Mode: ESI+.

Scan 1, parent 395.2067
395.2073		100 [C21H31O7+ (precursor)]
327.1588		84 [C20H23O4+]
285.1480		72 [C18H21O3+]
173.0961		70 [C12H13O+]
149.0599		60 [C9H9O2+]
359.1856		56 [C21H27O5+]
161.0961		55 [C11H13O+]
191.0704		52 [C11H11O3+]
299.1638		49 [C19H23O3+]
109.0651		40 [C7H9O+]
149.0961		39 [C10H13O+]
309.1484		37 [C20H21O3+]
143.0705		36 [C7H11O3+]
83.0497		36 [C5H7O+]
107.0858		35 [C8H11+]
93.0704		35 [C7H9+]
345.1701		35 [C20H25O5+]
191.1065		34 [C12H15O2+]
163.0754		33 [C10H11O2+]
121.0650		32 [C8H9O+]
119.0858		32 [C9H11+]
91.0548		32 [C7H7+]
-> Ion C21H31O7+, likely [M+H]+ of C21H30O7; structure open. Estimated probability 0.95. Retention time: 402 s.

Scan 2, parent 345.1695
345.1690		100 [C20H25O5+ (precursor)]
327.1593		26 [C20H23O4+]
91.0547		17 [C7H7+]
105.0702		15 [C8H9+]
93.0704		15 [C7H9+]
95.0497		14 [C6H7O+]
81.0705		13 [C6H9+]
107.0859		13 [C8H11+]
299.1644		13 [C19H23O3+]
109.0652		13 [C7H9O+]
281.1538		12 [C19H21O2+]
157.1012		12 [C12H13+]
121.1015		12
119.0857		12 [C9H11+]
79.0548		12 [C6H7+]
173.0963		11 [C12H13O+]
133.1012		11
135.0806		11 [C9H11O+]
171.1168		11 [C13H15+]
285.1484		11 [C18H21O3+]
161.0959		11 [C11H13O+]
309.1460		11
-> Composition C20H25O5+; not identified further. Estimated probability 1.00. Retention time: 403 s.

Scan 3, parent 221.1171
161.0960		100 [C11H13O+]
221.1168		83 [C13H17O3+ (precursor)]
203.1067		62 [C13H15O2+]
175.1118		55 [C12H15O+]
133.1012		36
165.0547		33
133.0649		29 [C9H9O+]
105.0703		27 [C8H9+]
119.0858		26 [C9H11+]
147.1169		25 [C11H15+]
147.0806		23
179.1057		23
157.1012		21 [C12H13+]
119.0494		21 [C8H7O+]
137.0960		19
143.0857		17 [C11H11+]
85.0290		16
91.0548		16 [C7H7+]
163.0754		16 [C10H11O2+]
203.1430		15
93.0704		14 [C7H9+]
203.0705		13
-> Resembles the [M+H-2H2O]+ spectrum of artemisinin (CC1CCC2C(C)C(=O)OC3OC4(C)CCC1C32OO4, m/z 247.1329); the precursor differs by -C2H2. That gives C13H17O3+. Treat the relationship as a lead only. Retention time: 403 s.

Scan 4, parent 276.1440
155.0703		100 [C8H11O3+]
259.1173		57 [C12H19O6+]
87.0446		34 [C4H7O2+]
173.0810		21 [C8H13O4+]
97.0653		17 [C6H9O+]
195.1381		10
241.1062		10
235.1308		9
231.1208		8
223.1331		6
121.1014		6
216.1470		6
209.1177		6
276.1420		6 [C12H22NO6+ (precursor)]
241.1433		6
163.1115		5 [C11H15O+]
191.0926		5 [C8H15O5+]
230.1178		5
181.1226		5 [C11H17O2+]
177.1276		4
157.0854		4 [C8H13O3+]
143.0707		4 [C7H11O3+]
-> Composition C12H22NO6+; not identified further. Estimated probability 1.00. Retention time: 404 s.

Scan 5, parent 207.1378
207.1378		100 [C13H19O2+ (precursor)]
189.1274		85 [C13H17O+]
149.0962		49 [C10H13O+]
119.0858		46 [C9H11+]
161.0961		46 [C11H13O+]
147.0805		37
105.0703		35 [C8H9+]
147.1169		35 [C11H15+]
161.1326		31 [C12H17+]
123.0807		29 [C8H11O+]
133.1013		26
109.0652		25 [C7H9O+]
121.1014		24
107.0859		23 [C8H11+]
111.0444		23 [C6H7O2+]
171.1168		22 [C13H15+]
151.0754		22 [C9H11O2+]
189.0912		21
91.0547		20 [C7H7+]
143.0855		19 [C11H11+]
163.1119		18 [C11H15O+]
137.0962		17 [C9H13O+]
-> Ion C13H19O2+, likely [M+H]+ of C13H18O2; structure open. Estimated probability 0.78. Retention time: 404 s.
Structure candidates for C13H18O2 [M+H]+, most likely first: 7% 4-Oxo-b-ionone, CC(=O)C=CC1=C(C)C(=O)CCC1(C)C | 6% CC1=CCC2(O1)C(C)=CC(=O)CC2(C)C | 5% 3,5,5-trimethyl-4-[(E)-3-oxobut-1-enyl]cyclohex-3-en-1-one, CC(=O)C=CC1=C(C)CC(=O)CC1(C)C | 82% something else

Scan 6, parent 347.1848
347.1842		100 [C20H27O5+ (precursor)]
329.1750		40 [C20H25O4+]
311.1643		31 [C20H23O3+]
157.1013		30 [C12H13+]
203.1067		28 [C13H15O2+]
283.1694		25 [C19H23O2+]
301.1802		19 [C19H25O3+]
145.1014		18
269.1541		17 [C18H21O2+]
163.1118		16 [C11H15O+]
105.0703		16 [C8H9+]
109.0651		16 [C7H9O+]
81.0705		16 [C6H9+]
107.0859		15 [C8H11+]
95.0497		15 [C6H7O+]
133.1012		15
135.0805		14 [C9H11O+]
119.0858		14 [C9H11+]
329.1384		14
265.1594		14 [C19H21O+]
173.1325		13 [C13H17+]
131.0856		13 [C10H11+]
-> Composition C20H27O5+; not identified further. Estimated probability 1.00. Retention time: 404 s.

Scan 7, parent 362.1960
251.1430		100 [C18H19O+]
91.0548		45 [C7H7+]
344.1859		44 [C20H26NO4+]
268.1693		28 [C18H22NO+]
223.1481		22 [C17H19+]
326.1755		16 [C20H24NO3+]
141.0698		15 [C11H9+]
155.0855		15 [C12H11+]
120.0810		14 [C8H10N+]
117.0702		13 [C9H9+]
131.0857		13 [C10H11+]
233.1326		12 [C18H17+]
158.0964		12 [C11H12N+]
208.0968		12 [C11H14NO3+]
362.1968		11 [C20H28NO5+ (precursor)]
129.0700		11 [C10H9+]
178.0864		10 [C10H12NO2+]
105.0703		10 [C8H9+]
93.0704		10 [C7H9+]
147.0804		10
169.1011		10 [C13H13+]
121.0650		10 [C8H9O+]
-> Composition C20H28NO5+; not identified further. Estimated probability 1.00. Retention time: 405 s.

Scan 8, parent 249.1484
249.1480		100 [C15H21O3+ (precursor)]
113.0600		85 [C6H9O2+]
149.0961		69 [C10H13O+]
109.0287		34 [C6H5O2+]
231.1376		29 [C15H19O2+]
167.1067		28 [C10H15O2+]
189.1273		25 [C13H17O+]
95.0496		24 [C6H7O+]
213.1273		14 [C15H17O+]
203.1429		12 [C14H19O+]
137.0961		11 [C9H13O+]
175.0753		11 [C11H11O2+]
161.0960		11 [C11H13O+]
119.0857		11 [C9H11+]
189.0911		11 [C12H13O2+]
121.1014		9
145.1013		9
203.1065		9 [C13H15O2+]
147.0806		9
217.0147		9
107.0859		9 [C8H11+]
234.0175		8
-> Composition C15H21O3+; not identified further. Estimated probability 1.00. Retention time: 407 s.

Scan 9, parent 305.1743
305.1740		100 [C18H25O4+ (precursor)]
287.1644		81 [C18H23O3+]
287.1283		46
81.0705		45 [C6H9+]
269.1537		43 [C18H21O2+]
109.0652		41 [C7H9O+]
93.0703		39 [C7H9+]
105.0703		39 [C8H9+]
131.0856		37 [C10H11+]
159.1170		36 [C12H15+]
121.0649		36 [C8H9O+]
119.0857		35 [C9H11+]
107.0859		34 [C8H11+]
79.0549		33 [C6H7+]
157.1011		33 [C12H13+]
91.0548		33 [C7H7+]
135.0806		33 [C9H11O+]
95.0496		32 [C6H7O+]
145.1012		31
161.0963		31 [C11H13O+]
143.0854		31 [C11H11+]
245.1534		30 [C16H21O2+]
-> Composition C18H25O4+; not identified further. Estimated probability 0.99. Retention time: 410 s.

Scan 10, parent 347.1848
347.1845		100 [C20H27O5+ (precursor)]
329.1757		27 [C20H25O4+]
297.1230		25
255.1128		21
311.1650		21 [C20H23O3+]
283.1701		21 [C19H23O2+]
157.1012		20 [C12H13+]
203.1068		15 [C13H15O2+]
329.1421		15
145.1011		15
105.0703		14 [C8H9+]
301.1801		13 [C19H25O3+]
135.0805		13 [C9H11O+]
119.0858		12 [C9H11+]
131.0857		12 [C10H11+]
121.0650		12 [C8H9O+]
109.0651		12 [C7H9O+]
81.0705		12 [C6H9+]
133.1013		11
93.0705		11 [C7H9+]
95.0862		11 [C7H11+]
269.1543		11 [C18H21O2+]
-> Composition C20H27O5+; not identified further. Estimated probability 0.98. Retention time: 410 s.

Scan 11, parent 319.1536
319.1529		100 [C18H23O5+ (precursor)]
301.1439		34 [C18H21O4+]
255.1386		21 [C17H19O2+]
241.1219		19 [C16H17O2+]
105.0703		19 [C8H9+]
109.0651		19 [C7H9O+]
107.0859		19 [C8H11+]
301.1804		18
259.1335		18 [C16H19O3+]
81.0706		17 [C6H9+]
273.1492		16 [C17H21O3+]
277.1431		16 [C16H21O4+]
95.0497		16 [C6H7O+]
93.0704		15 [C7H9+]
135.0804		15 [C9H11O+]
157.1013		15 [C12H13+]
213.1276		15 [C15H17O+]
145.1011		14
119.0858		14 [C9H11+]
131.0858		14 [C10H11+]
91.0548		13 [C7H7+]
121.0651		13 [C8H9O+]
-> Composition C18H23O5+; not identified further. Estimated probability 1.00. Retention time: 410 s.

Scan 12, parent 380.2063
345.1695		100 [C20H25O5+]
287.1276		95 [C17H19O4+]
261.1120		44 [C15H17O4+]
303.1589		44 [C18H23O4+]
259.1328		39 [C16H19O3+]
285.1483		37 [C18H21O3+]
219.1015		32 [C13H15O3+]
233.1170		13 [C14H17O3+]
231.1017		11 [C14H15O3+]
327.1588		11 [C20H23O4+]
257.1534		11 [C17H21O2+]
243.1380		10 [C16H19O2+]
267.1377		8 [C18H19O2+]
231.1373		7
205.1222		7 [C13H17O2+]
245.1171		6 [C15H17O3+]
299.1636		6 [C19H23O3+]
213.0911		6
241.1223		5
201.0910		5 [C13H13O2+]
177.0547		4 [C10H9O3+]
127.0755		4 [C7H11O2+]
-> Ion C20H30NO6+, likely [M+NH4]+ of C20H26O6; structure open. Estimated probability 0.99. Retention time: 411 s.

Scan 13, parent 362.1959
251.1430		100 [C18H19O+]
91.0548		45 [C7H7+]
344.1861		44 [C20H26NO4+]
268.1696		28 [C18H22NO+]
223.1482		21 [C17H19+]
141.0699		16 [C11H9+]
326.1754		15 [C20H24NO3+]
155.0856		15 [C12H11+]
120.0811		14 [C8H10N+]
117.0702		14 [C9H9+]
362.1972		13 [C20H28NO5+ (precursor)]
233.1326		13 [C18H17+]
131.0857		12 [C10H11+]
208.0968		12 [C11H14NO3+]
158.0964		12 [C11H12N+]
129.0701		11 [C10H9+]
93.0704		11 [C7H9+]
286.1800		10 [C18H24NO2+]
121.0650		10 [C8H9O+]
178.0862		10 [C10H12NO2+]
147.0805		10
169.1011		10 [C13H13+]
-> Composition C20H28NO5+; not identified further. Estimated probability 1.00. Retention time: 411 s.

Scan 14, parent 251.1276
251.1274		100 [C14H19O4+ (precursor)]
209.1172		48 [C12H17O3+]
193.0860		39 [C11H13O3+]
125.0235		34 [C6H5O3+]
95.0496		24 [C6H7O+]
107.0859		16 [C8H11+]
233.1534		14
149.0962		14 [C10H13O+]
145.1012		14
191.1068		13 [C12H15O2+]
131.0857		13 [C10H11+]
173.0961		12 [C12H13O+]
167.0703		12 [C9H11O3+]
233.1169		12 [C14H17O3+]
121.1014		11
83.0861		11 [C6H11+]
109.1015		11 [C8H13+]
111.0807		10 [C7H11O+]
123.0807		10 [C8H11O+]
205.1224		9 [C13H17O2+]
173.1326		9 [C13H17+]
163.1117		9 [C11H15O+]
-> Composition C14H19O4+; not identified further. Estimated probability 1.00. Retention time: 413 s.

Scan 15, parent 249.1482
249.1481		100 [C15H21O3+ (precursor)]
213.1274		70 [C15H17O+]
189.1274		64 [C13H17O+]
231.1379		59 [C15H19O2+]
145.1012		25
113.0600		25 [C6H9O2+]
149.0962		23 [C10H13O+]
109.0288		21 [C6H5O2+]
147.0805		20
119.0857		18 [C9H11+]
185.1328		18 [C14H17+]
203.1431		18 [C14H19O+]
189.0913		18 [C12H13O2+]
123.0807		16 [C8H11O+]
163.1118		15 [C11H15O+]
195.1170		15 [C15H15+]
107.0859		14 [C8H11+]
95.0496		14 [C6H7O+]
161.0961		13 [C11H13O+]
143.0856		13 [C11H11+]
167.1066		13 [C10H15O2+]
157.1011		12 [C12H13+]
-> Ion C15H21O3+, likely [M+H]+ of C15H20O3; structure open. Estimated probability 0.97. Retention time: 413 s.

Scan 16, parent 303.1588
303.1591		100 [C18H23O4+ (precursor)]
285.1492		44 [C18H21O3+]
231.1014		36 [C14H15O3+]
243.1375		26 [C16H19O2+]
257.1542		26 [C17H21O2+]
171.0805		22 [C12H11O+]
105.0702		17 [C8H9+]
109.0652		17 [C7H9O+]
107.0859		17 [C8H11+]
267.1385		16 [C18H19O2+]
119.0857		16 [C9H11+]
161.0961		15 [C11H13O+]
95.0861		15 [C7H11+]
81.0705		15 [C6H9+]
147.0804		14
245.1169		14 [C15H17O3+]
95.0496		14 [C6H7O+]
157.1010		14 [C12H13+]
93.0703		14 [C7H9+]
159.0807		14 [C11H11O+]
91.0547		13 [C7H7+]
173.0959		13 [C12H13O+]
-> Composition C18H23O4+; not identified further. Estimated probability 0.99. Retention time: 413 s.

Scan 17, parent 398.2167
363.1804		100 [C20H27O6+]
345.1697		86 [C20H25O5+]
303.1588		58 [C18H23O4+]
317.1754		19 [C19H25O4+]
381.1938		18
287.1282		17 [C17H19O4+]
327.1599		13 [C20H23O4+]
299.1645		12 [C19H23O3+]
191.0703		12 [C11H11O3+]
285.1487		12 [C18H21O3+]
261.1476		11
95.0498		10 [C6H7O+]
335.1861		10 [C19H27O5+]
109.0651		9 [C7H9O+]
105.0702		9 [C8H9+]
145.1012		9
135.0806		9 [C9H11O+]
259.1324		8
173.0958		8 [C12H13O+]
81.0705		8 [C6H9+]
119.0857		8 [C9H11+]
121.1015		8
-> Ion C20H32NO7+, likely [M+NH4]+ of C20H28O7; structure open. Estimated probability 0.99. Retention time: 414 s.

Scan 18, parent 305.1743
305.1743		100 [C18H25O4+ (precursor)]
287.1646		59 [C18H23O3+]
115.0757		57 [C6H11O2+]
101.0601		47 [C5H9O2+]
83.0497		42 [C5H7O+]
81.0706		39 [C6H9+]
105.0703		38 [C8H9+]
93.0704		34 [C7H9+]
109.0653		34 [C7H9O+]
107.0859		33 [C8H11+]
95.0496		33 [C6H7O+]
119.0858		33 [C9H11+]
131.0858		33 [C10H11+]
157.1013		32 [C12H13+]
269.1540		31 [C18H21O2+]
79.0549		31 [C6H7+]
135.0805		31 [C9H11O+]
91.0548		30 [C7H7+]
287.1285		30
145.1011		28
121.0650		28 [C8H9O+]
87.0447		27 [C4H7O2+]
-> Composition C18H25O4+; not identified further. Estimated probability 0.99. Retention time: 415 s.

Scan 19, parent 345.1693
287.1276		100 [C17H19O4+]
259.1327		62 [C16H19O3+]
219.1015		61 [C13H15O3+]
261.1120		56 [C15H17O4+]
285.1483		46 [C18H21O3+]
345.1683		42 [C20H25O5+ (precursor)]
303.1589		35 [C18H23O4+]
233.1170		26 [C14H17O3+]
231.1015		18 [C14H15O3+]
257.1533		18 [C17H21O2+]
243.1379		16 [C16H19O2+]
231.1380		15 [C15H19O2+]
205.1222		15 [C13H17O2+]
177.0546		14 [C10H9O3+]
267.1377		13 [C18H19O2+]
327.1586		12 [C20H23O4+]
241.1221		11 [C16H17O2+]
191.0703		11 [C11H11O3+]
245.1170		10 [C15H17O3+]
213.0911		10 [C14H13O2+]
217.1223		9 [C14H17O2+]
201.0910		9 [C13H13O2+]
-> Composition C20H25O5+; not identified further. Estimated probability 1.00. Retention time: 416 s.

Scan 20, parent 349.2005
349.1994		100 [C20H29O5+ (precursor)]
331.1904		71 [C20H27O4+]
167.1066		52 [C10H15O2+]
313.1799		51 [C20H25O3+]
93.0704		46 [C7H9+]
109.0652		44 [C7H9O+]
149.0961		43 [C10H13O+]
121.1015		41
107.0858		41 [C8H11+]
119.0858		40 [C9H11+]
105.0703		39 [C8H9+]
331.1533		38
157.1013		35 [C12H13+]
81.0704		34 [C6H9+]
161.0961		34 [C11H13O+]
173.0958		33 [C12H13O+]
135.0803		32 [C9H11O+]
91.0547		32 [C7H7+]
131.0856		32 [C10H11+]
121.0650		31 [C8H9O+]
145.1012		31
79.0549		30 [C6H7+]
-> Composition C20H29O5+; not identified further. Estimated probability 1.00. Retention time: 417 s.

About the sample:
Source given for the study: environmental samples
Acquired on: Q Exactive
Study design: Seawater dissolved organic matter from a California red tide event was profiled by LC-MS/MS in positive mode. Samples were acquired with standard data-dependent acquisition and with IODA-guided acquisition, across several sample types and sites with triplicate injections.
Method: IODA acquisition, positive mode
Material: seawater dissolved organic matter
Dataset: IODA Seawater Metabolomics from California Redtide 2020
